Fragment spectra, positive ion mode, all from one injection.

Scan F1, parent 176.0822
107.0609   5 "C6H7N2+"
134.0712   23 "C7H8N3+"
135.0447   9
135.0550   7 "C7H7N2O+"
135.0662   9
135.0915   7
136.0991   6
148.0872   7 "C8H10N3+"
158.0716   17 "C9H8N3+"
176.0809   100 "precursor"
Result: Ion formula C9H10N3O+; adduct and structure open. Confidence 1.00. tR 552 s.

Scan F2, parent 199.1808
74.0967   100 "C4H12N+"
91.0543   8 "C7H7+"
100.0755   27 "C5H10NO+"
115.9642   6
116.9615   6
117.9596   63
134.9729   6
135.9700   17
158.1541   4 "C9H20NO+"
199.1814   26 "precursor"
Result: C11H23N2O+; most likely C11H22N2O as [M+H]+. No structure assigned. Confidence 0.94. tR 518 s.
Candidates for C11H22N2O [M+H]+, with the chance of each: 3-cyclohexyl-1,1-diethylurea, CCN(CC)C(=O)NC1CCCCC1 0.38 | none of these 0.62

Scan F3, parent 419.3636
105.0700   100 "C8H9+"
117.0700   38 "C9H9+"
122.0965   7 "C8H12N+"
131.0857   44 "C10H11+"
143.0856   8 "C11H11+"
145.1013   16 "C11H13+"
355.2999   13 "C25H39O+"
384.3265   93 "C26H42NO+"
385.3301   18
401.3526   22 "C26H45N2O+"
Result: C26H47N2O2+; most likely C26H46N2O2 as [M+H]+. No structure assigned. Confidence 0.85. tR 335 s.

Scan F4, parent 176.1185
134.0715   10 "C7H8N3+"
135.0443   5
135.0663   5
135.0918   6 "C8H11N2+"
136.0871   5 "C7H10N3+"
136.0996   5 "C8H12N2+•"
148.0871   6 "C8H10N3+"
149.1080   5 "C9H13N2+"
153.9371   6
176.1185   100 "precursor"
Result: Ion formula C10H14N3+; adduct and structure open. Confidence 0.95. tR 541 s.

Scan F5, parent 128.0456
59.0608   18
69.0341   6
69.9927   9 "C2NO2+"
85.0398   32 "C3H5N2O+"
85.0760   7
86.0350   6
86.0602   6
87.0192   52 "C2H3N2O2+"
88.0757   24
128.0456   100 "precursor"
Result: Ion formula C4H6N3O2+; adduct and structure open. Confidence 1.00. tR 566 s.

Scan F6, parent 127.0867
59.0609   75 "C2H7N2+"
69.0338   36 "C4H5O+"
69.9927   10
85.0398   43 "C3H5N2O+"
85.0761   39 "C4H9N2+"
86.0352   18
86.0602   8 "C4H8NO+"
87.0191   50
116.9718   7
127.0871   100 "precursor"
Result: C6H11N2O+; most likely C6H10N2O as [M+H]+. No structure assigned. Confidence 0.93. tR 556 s.
Candidates for C6H10N2O [M+H]+, with the chance of each: 2,4-dimethyl-4,5-dihydro-1H-pyrimidin-6-one, CC1=NC(C)CC(=O)N1 0.50 | none of these 0.50

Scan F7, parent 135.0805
79.0547   4 "C6H7+"
91.0544   14 "C7H7+"
105.0701   14 "C8H9+"
107.0856   100 "C8H11+"
108.0889   7
109.0653   5 "C7H9O+"
109.0766   4
135.0809   11 "precursor"
Result: Ion formula C9H11O+; adduct and structure open. Confidence 1.00. tR 334 s.

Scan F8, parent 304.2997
50.9511   2
58.0656   17 "C3H8N+"
80.8814   2
84.9600   3
91.0544   52 "C7H7+"
212.2373   24 "C14H30N+"
290.9890   2
304.2997   100 "precursor"
Result: [M]+ of C21H38N: Benzododecinium, CCCCCCCCCCCC[N+](C)(C)Cc1ccccc1, or an isomer much like it. Class: Benzene and substituted derivatives. Confidence 0.97. tR 379 s.
Candidates for C21H38N [M]+, with the chance of each: Benzododecinium, CCCCCCCCCCCC[N+](C)(C)Cc1ccccc1 0.97 | none of these 0.03

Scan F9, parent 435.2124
54.0368   3
56.0490   4
80.0537   4
83.9708   4
97.9642   4
115.0756   36 "C6H11O2+"
146.9821   33 "C2H5NaO4P+"
321.1441   100 "C12H27NaO6P+"
384.9505   5
Result: C18H37NaO8P+; most likely C18H37O8P as [M+Na]+. No structure assigned. Confidence 0.96. tR 373 s.
Candidates for C18H37O8P [M+Na]+, with the chance of each: bis(2-butoxyethyl) 2-(4-oxobutoxy)ethyl phosphate, CCCCOCCOP(=O)(OCCOCCCC)OCCOCCCC=O 0.11 | CCCCOCCOP(=O)(OCCOCCCC)OCCOC(=O)CCC (in silico) 0.08 | CCCCOCCOP(=O)(OCCOCCCC)OCCOC(=O)C(C)C (in silico) 0.03 | none of these 0.78

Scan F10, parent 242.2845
57.0704   30 "C4H9+"
63.9848   5
71.0859   20 "C5H11+"
85.1013   12 "C6H13+"
157.9935   5
242.2848   100 "precursor"
Result: Ion formula C16H36N+; adduct and structure open. Confidence 1.00. tR 396 s.

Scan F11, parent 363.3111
57.0704   40 "C4H9+"
70.9452   5
71.0859   26 "C5H11+"
85.1013   10 "C6H13+"
89.0599   100
109.8908   6
133.0861   34
195.1236   12 "C8H19O5+"
222.2419   7
Result: C20H42O5, [M+H]+: 3,6,9,12-Tetraoxatetracosan-1-ol or an isomer (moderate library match). CCCCCCCCCCCCOCCOCCOCCOCCO The spectrum does not place double bonds or branches. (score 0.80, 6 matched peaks). tR 430 s.

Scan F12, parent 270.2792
57.0705   18 "C4H9+"
71.0859   30 "C5H11+"
74.9064   4
158.1540   28 "C9H20NO+"
270.2790   100 "precursor"
Result: C17H36NO+; most likely C17H35NO as [M+H]+. No structure assigned. Confidence 0.97. tR 473 s.
Candidates for C17H35NO [M+H]+, with the chance of each: N,N-bis(2-ethylhexyl)formamide, CCCCC(CC)CN(C=O)CC(CC)CCCC 0.28 | N,N-dioctylformamide, CCCCCCCCN(C=O)CCCCCCCC 0.06 | N-octylnonanamide, CCCCCCCCNC(=O)CCCCCCCC 0.04 | none of these 0.62

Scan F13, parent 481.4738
103.8811   4
225.2338   28 "C14H29N2+"
226.2170   90 "C14H28NO+"
243.2433   22 "C14H31N2O+"
251.1553   4
281.2957   26 "C18H37N2+"
282.2792   100 "C18H36NO+"
283.2828   6
299.3048   19 "C18H39N2O+"
481.4684   6 "precursor"
Result: C30H61N2O2+; most likely C30H60N2O2 as [M+H]+. No structure assigned. Confidence 0.96. tR 586 s.
Candidates for C30H60N2O2 [M+H]+, with the chance of each: CCCCCCCCCCCCCCCC(=O)NCCNC(=O)CCCCCCCCCCC (in silico) 0.18 | none of these 0.82

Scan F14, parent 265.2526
69.0703   53 "C5H9+"
81.0701   41 "C6H9+"
83.0857   39 "C6H11+"
95.0857   57 "C7H11+"
97.1013   42 "C7H13+"
109.1013   32 "C8H13+"
135.1168   35 "C10H15+"
149.1327   25 "C11H17+"
247.2429   40 "C18H31+"
265.2527   100 "precursor"
Result: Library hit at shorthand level: FA 18:1 | C18H34O2 | [M+H-H2O]+. Double-bond position and branching are not determined. tR 414 s.

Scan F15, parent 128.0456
58.9331   4
69.9926   11 "C2NO2+"
70.0653   5
85.0398   18 "C3H5N2O+"
87.0190   100 "C2H3N2O2+"
88.0757   10
128.0455   88 "precursor"
Result: Ion formula C4H6N3O2+; adduct and structure open. Confidence 1.00. tR 596 s.

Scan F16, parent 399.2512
55.0548   32 "C4H7+"
57.0704   77 "C4H9+ (*CCCC)"
59.0496   7 "C3H7O+"
83.0858   37 "C6H11+"
98.9843   18 "H4O4P+"
101.0963   45 "C6H13O+ (*CCOCCCC)"
124.9998   6 "C2H6O4P+"
143.0106   18 "C2H8O5P+"
199.0732   100 "C6H16O5P+"
299.1621   28 "C12H28O6P+ (*OP(=O)(OCCOCCCC)OCCOCCCC)"
Result: C18H39O7P, seen as [M+H]+; assigned to Tri(butoxyethyl)phosphate, CCCCOCCOP(=O)(OCCOCCCC)OCCOCCCC. Confidence 0.97. tR 394 s.
Candidates for C18H39O7P [M+H]+, with the chance of each: Tri(butoxyethyl)phosphate, CCCCOCCOP(=O)(OCCOCCCC)OCCOCCCC 0.97 | none of these 0.03

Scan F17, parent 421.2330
57.0495   3
146.9820   51 "C2H5NaO4P+"
157.1229   3 "C9H17O2+"
196.9034   3
203.0457   5
221.0551   16 "C6H15NaO5P+"
276.0309   4
321.1440   30 "C12H27NaO6P+"
357.7542   4
421.2327   100 "precursor"
Result: C18H39NaO7P+; most likely C18H39O7P as [M+Na]+. No structure assigned. Confidence 0.98. tR 392 s.
Candidates for C18H39O7P [M+Na]+, with the chance of each: Tri(butoxyethyl)phosphate, CCCCOCCOP(=O)(OCCOCCCC)OCCOCCCC 0.17 | none of these 0.83

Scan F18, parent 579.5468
63.9843   5
98.8841   6
281.2944   29 "C18H37N2+"
282.2791   100 "C18H36NO+"
283.2839   10
299.3059   12 "C18H39N2O+"
323.3048   36 "C20H39N2O+"
324.2890   77 "C20H38NO2+"
341.3184   12
369.8682   7
Result: C36H71N2O3+; most likely C36H70N2O3 as [M+H]+. No structure assigned. Class: Fatty Acyls. Confidence 0.96. tR 584 s.
Candidates for C36H70N2O3 [M+H]+, with the chance of each: CCCCCCCCCCCCCCCC(=O)NCCN(C(C)=O)C(=O)CCCCCCCCCCCCCCC (in silico) 0.22 | none of these 0.78

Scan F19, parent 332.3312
58.0656   20 "C3H8N+"
91.0544   56 "C7H7+"
240.2685   17 "C16H34N+"
268.8674   6
286.8806   4
332.3312   100 "precursor"
Result: [M]+ of C23H42N: Benzyl-dimethyl-tetradecylammonium, CCCCCCCCCCCCCC[N+](C)(C)Cc1ccccc1, or an isomer much like it. Confidence 0.95. tR 424 s.
Candidates for C23H42N [M]+, with the chance of each: Benzyl-dimethyl-tetradecylammonium, CCCCCCCCCCCCCC[N+](C)(C)Cc1ccccc1 0.95 | none of these 0.05

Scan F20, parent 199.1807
74.0967   100 "C4H12N+"
83.0856   7 "C6H11+"
100.0758   28 "C5H10NO+"
100.0812   4
115.9640   7
117.9595   9
123.0800   5
158.1543   5 "C9H20NO+"
166.8473   4
199.1800   26 "precursor"
Result: C11H23N2O+; most likely C11H22N2O as [M+H]+. No structure assigned. Confidence 0.94. tR 579 s.
Candidates for C11H22N2O [M+H]+, with the chance of each: 3-cyclohexyl-1,1-diethylurea, CCN(CC)C(=O)NC1CCCCC1 0.19 | none of these 0.81

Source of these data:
Mass spectrometer: Q Exactive
Preparation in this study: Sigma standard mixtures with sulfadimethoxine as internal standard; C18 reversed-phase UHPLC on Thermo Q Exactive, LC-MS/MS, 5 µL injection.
Run type: standard
Material: Sigma chemical standard mixture
Method: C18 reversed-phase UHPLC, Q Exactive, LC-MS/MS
Title: ONR - Primary - Standards
Repository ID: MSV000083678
